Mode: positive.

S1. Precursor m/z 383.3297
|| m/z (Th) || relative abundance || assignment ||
|| 109.1007 || 330 || C8H13+ ||
|| 147.1146 || 425 ||  ||
|| 161.1322 || 318 || C12H17+ ||
|| 173.1314 || 377 || C13H17+ ||
|| 199.1465 || 596 || C15H19+ ||
|| 213.1625 || 352 || C16H21+ ||
|| 215.1795 || 479 || C16H23+ ||
|| 227.1783 || 323 || C17H23+ ||
|| 239.1772 || 348 || C18H23+ ||
|| 365.3194 || 999 || C27H41+ ||
-> Ion formula C27H43O+; adduct and structure open. Likely class: Steroids and steroid derivatives. (p = 0.99). Observed at 8.4 min.

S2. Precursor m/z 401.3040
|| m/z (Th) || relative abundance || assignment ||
|| 133.1010 || 279 || C10H13+ ||
|| 145.1014 || 277 || C11H13+ ||
|| 159.1158 || 273 || C12H15+ ||
|| 199.1467 || 535 || C15H19+ ||
|| 211.1480 || 414 || C16H19+ ||
|| 213.1639 || 524 || C16H21+ ||
|| 227.1435 || 440 || C16H19O+ ||
|| 227.1778 || 304 || C17H23+ ||
|| 337.2515 || 322 || C24H33O+ ||
|| 383.2929 || 999 || C26H39O2+ ||
-> Ion formula C26H41O3+; adduct and structure open. Likely class: Steroids and steroid derivatives. (p = 1.00). Observed at 8.7 min.

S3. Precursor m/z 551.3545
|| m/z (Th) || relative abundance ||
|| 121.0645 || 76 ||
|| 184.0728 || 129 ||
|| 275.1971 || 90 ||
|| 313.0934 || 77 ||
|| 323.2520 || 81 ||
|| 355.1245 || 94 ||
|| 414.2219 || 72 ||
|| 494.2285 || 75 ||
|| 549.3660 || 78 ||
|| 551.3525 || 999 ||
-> Unknown. Observed at 10.1 min.

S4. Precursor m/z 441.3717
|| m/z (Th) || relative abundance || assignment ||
|| 107.0855 || 651 || C8H11+ ||
|| 135.1172 || 518 || C10H15+ ||
|| 140.0672 || 662 ||  ||
|| 147.1151 || 556 ||  ||
|| 161.1328 || 879 || C12H17+ ||
|| 163.1479 || 874 || C12H19+ ||
|| 175.1480 || 994 || C13H19+ ||
|| 177.1624 || 576 || C13H21+ ||
|| 203.1789 || 999 || C15H23+ ||
|| 229.1950 || 720 || C17H25+ ||
-> Ion formula C30H49O2+; adduct and structure open. Likely class: Prenol lipids. (p = 1.00). Observed at 10.4 min.

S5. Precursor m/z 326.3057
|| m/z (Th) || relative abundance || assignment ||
|| 95.0851 || 113 || C7H11+ ||
|| 109.1037 || 121 ||  ||
|| 121.1000 || 237 || C9H13+ ||
|| 123.1159 || 112 || C9H15+ ||
|| 135.1172 || 312 || C10H15+ ||
|| 149.1350 || 147 ||  ||
|| 247.2393 || 118 ||  ||
|| 308.2953 || 999 || C20H38NO+ ||
|| 309.2795 || 489 || C20H37O2+ ||
|| 310.2817 || 259 ||  ||
-> Ion formula C20H40NO2+; adduct and structure open. (p = 1.00). Observed at 11.0 min.

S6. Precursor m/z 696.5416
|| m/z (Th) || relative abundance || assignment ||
|| 247.8366 || 76 ||  ||
|| 250.2522 || 130 || C17H32N+ ||
|| 262.2522 || 999 || C18H32N+ ||
|| 439.3665 || 91 ||  ||
|| 516.4749 || 77 || C34H62NO2+ ||
|| 519.4961 || 104 ||  ||
|| 552.5363 || 149 || C35H70NO3+ ||
|| 553.5362 || 95 ||  ||
|| 680.5602 || 75 ||  ||
|| 694.5037 || 101 ||  ||
-> Ion formula C40H74NO8+; adduct and structure open. Likely class: Sphingolipids. (p = 0.95). Observed at 13.6 min.

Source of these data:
The study covers: Homo sapiens, Rattus norvegicus
MS platform: maXis
Preparation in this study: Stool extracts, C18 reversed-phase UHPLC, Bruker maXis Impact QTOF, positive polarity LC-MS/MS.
Material: stool
Method: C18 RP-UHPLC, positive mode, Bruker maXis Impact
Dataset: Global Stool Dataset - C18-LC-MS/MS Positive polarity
Keywords: Stool
